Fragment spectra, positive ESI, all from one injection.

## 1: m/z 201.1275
[55.0547] 2 (C4H7+)
[67.0545] 5 (C5H7+)
[91.0545] 12 (C7H7+)
[105.0701] 11 (C8H9+ (C6H8O lost))
[115.0543] 5 (C9H7+ (C5H10O lost))
[116.0624] 3
[117.0702] 12 (C9H9+ (C5H8O lost))
[119.0857] 5 (C9H11+ (C5H6O lost))
[128.0620] 10 (C10H8+•)
[128.1436] 8
[129.0700] 19 (C10H9+ (C4H8O lost))
[130.0780] 3
[131.0858] 37 (C10H11+ (C4H6O lost))
[132.0936] 6 (C10H12+•)
[141.0701] 9 (C11H9+ (C3H8O lost))
[142.0778] 16 (C11H10+•)
[143.0858] 25 (C11H11+ (C3H6O lost))
[144.0932] 3
[145.1014] 23 (C11H13+ (C3H4O lost))
[153.0701] 21 (C12H9+ (C2H8O lost))
[155.0856] 43 (C12H11+ (C2H6O lost))
[156.0938] 6 (C12H12+•)
[157.1011] 7 (C12H13+ (C2H4O lost))
[159.0807] 7 (C11H11O+ (C3H6 lost))
[159.1170] 6 (C12H15+ (C2H2O lost))
[167.0859] 6 (C13H11+ (CH6O lost))
[168.0936] 32 (C13H12+•)
[170.1091] 2
[171.1169] 18 (C13H15+ (CH2O lost))
[172.0883] 2
[173.0964] 2 (C12H13O+ (C2H4 lost))
[173.1328] 19 (C13H17+ (CO lost))
[183.1170] 20 (C14H15+ (H2O lost))
[201.1277] 100 (C14H17O+ precursor)
Ion formula C14H17O+; adduct and structure open. Eluted at 17.9 min.

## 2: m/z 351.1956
[105.0701] 15 (C8H9+)
[145.1016] 16 (C11H13+)
[232.1252] 7
[245.1330] 12 (C19H17+)
[260.1198] 5
[275.1422] 7
[289.1603] 38 (C21H21O+ (C2H6O2 lost))
[315.1747] 6 (C23H23O+ (2 H2O lost))
[333.1854] 100 (C23H25O2+ (H2O lost))
[351.1941] 24 (C23H27O3+ precursor)
Ion formula C23H27O3+; adduct and structure open. Eluted at 18.1 min.

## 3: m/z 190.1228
[119.0732] 18 (C8H9N+•)
[120.0810] 20 (C8H10N+ (C4H6O lost))
[143.0733] 19 (C10H9N+•)
[144.0811] 9 (C10H10N+ (C2H6O lost))
[148.1123] 100 (C10H14N+ (C2H2O lost))
[157.0890] 5
[172.1122] 35 (C12H14N+ (H2O lost))
[190.1229] 64 (C12H16NO+ precursor)
Ion C12H16NO+, likely [M+H]+ of C12H15NO; structure open. Eluted at 18.1 min.

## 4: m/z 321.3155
[55.0548] 14 (C4H7+)
[57.0702] 8 (C4H9+)
[67.0546] 4 (C5H7+)
[69.0700] 14 (C5H9+)
[79.0542] 3 (C6H7+)
[81.0700] 11 (C6H9+)
[83.0854] 9 (C6H11+)
[91.0543] 13 (C7H7+)
[93.0700] 3 (C7H9+)
[95.0855] 8 (C7H11+)
[105.0700] 24 (C8H9+)
[107.0856] 3 (C8H11+)
[109.1010] 4 (C8H13+)
[111.1167] 3 (C8H15+)
[117.0701] 3
[119.0860] 26 (C9H11+)
[128.0625] 7
[131.0857] 4
[133.1014] 4 (C10H13+)
[143.0853] 17
[159.0803] 7
[161.0964] 19
[173.0959] 8
[175.1123] 8
[205.1013] 3
[217.1004] 4
[232.1227] 4
[233.1326] 3
[245.1331] 3
[247.1482] 3
[263.1429] 4
[277.1586] 17
[279.1745] 12
[303.1748] 14
[303.3042] 12 (C22H39+ (H2O lost))
[321.3151] 100 (C22H41O+ precursor)
Ion formula probably C22H41O+. Eluted at 18.2 min.

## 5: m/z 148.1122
[60.0033] 8
[72.9673] 6
[119.0732] 37 (C8H9N+•)
[120.0808] 40 (C8H10N+ (C2H4 lost))
[148.1121] 100 (C10H14N+ precursor)
Ion C10H14N+, likely [M+H]+ of C10H13N; structure open. Eluted at 18.2 min.
Possible structures (probability): N-(2-ethyl-3-methylphenyl)methanimine, C=Nc1cccc(C)c1CC as [M+H]+, p=0.15; 2-(N-ethylanilino)ethanol, CCN(CCO)c1ccccc1 as [M+H-H2O]+, p=0.10; 1-(4-ethylphenyl)aziridine, CCc1ccc(N2CC2)cc1 as [M+H]+, p=0.05; something else, p=0.70

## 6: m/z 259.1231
[166.0651] 10 (C12H8N+ (C6H7N lost))
[167.0732] 78 (C12H9N+•)
[181.0763] 3 (C12H9N2+ (C6H6 lost))
[259.1234] 100 (C18H15N2+ precursor)
Ion C18H15N2+, likely [M+H]+ of C18H14N2; structure open. Likely class: Indoles and derivatives. Eluted at 18.2 min.
Possible structures for C18H14N2 [M+H]+ (probability): N-phenylcarbazol-9-amine, c1ccc(Nn2c3ccccc3c3ccccc32)cc1, p=0.39; something else, p=0.61

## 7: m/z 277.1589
[218.1090] 43 (C17H14+•)
[219.1158] 8
[233.1327] 73 (C18H17+ (C2H4O lost))
[269.3393] 7
[277.1588] 100 (C20H21O+ precursor)
Ion formula C20H21O+; adduct and structure open. Eluted at 18.2 min.

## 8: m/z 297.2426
[55.0548] 12 (C4H7+)
[67.0545] 13 (C5H7+)
[69.0702] 29 (C5H9+)
[81.0700] 12 (C6H9+)
[83.0857] 5 (C6H11+)
[95.0857] 20 (C7H11+)
[107.0859] 5 (C8H11+)
[109.1014] 36 (C8H13+)
[111.0805] 11 (C7H11O+)
[121.1016] 10 (C9H13+)
[137.0961] 6 (C9H13O+)
[149.1329] 6 (C11H17+)
[233.2263] 17 (C17H29+ (CH2O2 + H2O lost))
[243.2106] 5 (C18H27+ (3 H2O lost))
[251.2369] 6 (C17H31O+ (CH2O2 lost))
[261.2222] 18 (C18H29O+ (2 H2O lost))
[279.2321] 100 (C18H31O2+ (H2O lost))
[297.2409] 41 (C18H33O3+ precursor)
Ion formula C18H33O3+; adduct and structure open. Eluted at 18.2 min.

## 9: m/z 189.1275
[57.0702] 7 (C4H9+)
[83.0990] 7
[91.0546] 9 (C7H7+ (C6H10O lost))
[105.0702] 53 (C8H9+ (C5H8O lost))
[117.0700] 7 (C9H9+ (C4H8O lost))
[119.0858] 62 (C9H11+ (C4H6O lost))
[131.0859] 13 (C10H11+ (C3H6O lost))
[133.1014] 100 (C10H13+ (C3H4O lost))
[143.0863] 6 (C11H11+ (C2H6O lost))
[147.0802] 12 (C10H11O+ (C3H6 lost))
[147.1169] 69 (C11H15+ (C2H2O lost))
[161.0957] 9 (C11H13O+ (C2H4 lost))
[161.1332] 12 (C12H17+ (CO lost))
[189.1280] 51 (C13H17O+ precursor)
Ion formula C13H17O+; adduct and structure open. Eluted at 18.3 min.

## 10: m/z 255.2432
[57.0704] 11 (C4H9+)
[68.9800] 5
[74.0967] 6 (C4H12N+)
[83.0857] 6 (C6H11+)
[130.1597] 50 (C8H20N+)
[159.0953] 5
[255.2435] 100 (C15H31N2O+ precursor)
Ion C15H31N2O+, likely [M+H]+ of C15H30N2O; structure open. Likely class: Organic carbonic acids and derivatives. Eluted at 18.3 min.
Possible structures for C15H30N2O [M+H]+ (probability): 3-cyclohexyl-1,1-bis(2-methylpropyl)urea, CC(C)CN(CC(C)C)C(=O)NC1CCCCC1, p=0.34; 1,1-dibutyl-3-cyclohexylurea, CCCCN(CCCC)C(=O)NC1CCCCC1, p=0.14; something else, p=0.52

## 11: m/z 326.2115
[64.9212] 4
[67.9211] 5
[91.0542] 18 (C7H7+)
[93.8952] 4
[105.0700] 26 (C8H9+)
[119.0857] 44 (C9H11+)
[128.0626] 6
[131.0858] 100 (C10H11+)
[143.0858] 22 (C11H11+)
[161.0961] 76 (C11H13O+)
[221.1331] 5 (C17H17+)
[269.0306] 5
[291.1765] 7
[309.1839] 6
[326.2125] 53 (C21H28NO2+ precursor)
Ion formula C21H28NO2+; adduct and structure open. Likely class: Benzene and substituted derivatives. Eluted at 18.4 min.

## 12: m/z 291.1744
[91.0545] 20 (C7H7+)
[105.0701] 38 (C8H9+)
[115.0544] 5 (C9H7+)
[117.0701] 7 (C9H9+)
[119.0858] 41 (C9H11+)
[128.0621] 21 (C10H8+•)
[131.0857] 15 (C10H11+)
[143.0858] 100 (C11H11+)
[161.0964] 67 (C11H13O+)
[217.1010] 7 (C17H13+ (C4H10O lost))
[232.1248] 5
[247.1486] 40 (C19H19+ (C2H4O lost))
[291.1743] 31 (C21H23O+ precursor)
Ion formula probably C21H23O+. Eluted at 18.4 min.

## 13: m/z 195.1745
[57.0704] 48 (C4H9+)
[69.9079] 4
[83.0492] 8 (C5H7O+)
[83.0605] 4
[138.0661] 4
[139.1120] 86 (C9H15O+ (C4H8 lost))
[195.1745] 100 (C13H23O+ precursor)
Ion C13H23O+, likely [M+H]+ of C13H22O; structure open. Eluted at 18.4 min.

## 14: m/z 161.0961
[55.0183] 10 (C3H3O+)
[79.0543] 9 (C6H7+ (C5H6O lost))
[91.0545] 41 (C7H7+ (C4H6O lost))
[93.0701] 8 (C7H9+ (C4H4O lost))
[105.0701] 82 (C8H9+ (C3H4O lost))
[115.0542] 7 (C9H7+ (C2H6O lost))
[117.0701] 16 (C9H9+ (C2H4O lost))
[118.0776] 6
[119.0858] 100 (C9H11+ (C2H2O lost))
[128.0623] 46 (C10H8+•)
[131.0856] 9 (C10H11+ (CH2O lost))
[133.1014] 26 (C10H13+ (CO lost))
[143.0858] 66 (C11H11+ (H2O lost))
[161.0963] 34 (C11H13O+ precursor)
Ion formula C11H13O+; adduct and structure open. Eluted at 18.4 min.

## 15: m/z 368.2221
[60.0448] 100 (C2H6NO+)
[91.0548] 6 (C7H7+)
[105.0700] 15 (C8H9+)
[119.0858] 25 (C9H11+)
[131.0858] 91 (C10H11+)
[143.0855] 14 (C11H11+)
[161.0963] 48 (C11H13O+)
[273.1620] 7
[309.1854] 24 (C21H25O2+ (C2H5NO lost))
Ion formula C23H30NO3+; adduct and structure open. Eluted at 18.4 min.

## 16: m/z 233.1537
[53.9039] 1
[59.0496] 2 (C3H7O+)
[105.0697] 2 (C8H9+)
[131.0860] 3 (C10H11+)
[133.1016] 7 (C10H13+)
[143.0860] 2 (C11H11+ (C4H10O2 lost))
[145.1013] 3 (C11H13+ (C4H8O2 lost))
[158.1093] 3 (C12H14+•)
[159.1174] 14 (C12H15+ (C3H6O2 lost))
[187.1483] 3 (C14H19+ (CH2O2 lost))
[215.1433] 17 (C15H19O+ (H2O lost))
[233.1537] 100 (C15H21O2+ precursor)
Ion formula C15H21O2+; adduct and structure open. Eluted at 18.4 min.

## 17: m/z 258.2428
[57.0705] 8 (C4H9+)
[69.8998] 6
[168.8891] 6
[214.8105] 6
[230.2483] 35 (C14H32NO+ (CO lost))
[240.2325] 10 (C15H30NO+ (H2O lost))
[258.2432] 100 (C15H32NO2+ precursor)
Ion C15H32NO2+, likely [M+H]+ of C15H31NO2; structure open. Eluted at 18.4 min.

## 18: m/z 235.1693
[57.0704] 5 (C4H9+)
[102.1148] 5
[117.0701] 30 (C9H9+)
[119.0860] 25 (C9H11+)
[131.0859] 6 (C10H11+)
[133.1014] 7 (C10H13+)
[142.0782] 6
[145.1014] 11 (C11H13+ (C4H10O2 lost))
[147.1173] 8 (C11H15+ (C4H8O2 lost))
[157.1012] 8 (C12H13+ (C3H10O2 lost))
[161.1326] 6 (C12H17+ (C3H6O2 lost))
[169.1143] 4
[173.1324] 19 (C13H17+ (C2H6O2 lost))
[175.1485] 22 (C13H19+ (C2H4O2 lost))
[185.1328] 30 (C14H17+ (CH6O2 lost))
[187.1486] 19 (C14H19+ (CH4O2 lost))
[189.1281] 16 (C13H17O+ (C2H6O lost))
[203.1433] 90 (C14H19O+ (CH4O lost))
[235.1696] 100 (C15H23O2+ precursor)
Ion formula C15H23O2+; adduct and structure open. Eluted at 18.4 min.

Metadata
Organism: Camellia sinensis
Mass spectrometer: Thermo Q-Exactive Focus
This injection: material: dark tea leaves
Dataset: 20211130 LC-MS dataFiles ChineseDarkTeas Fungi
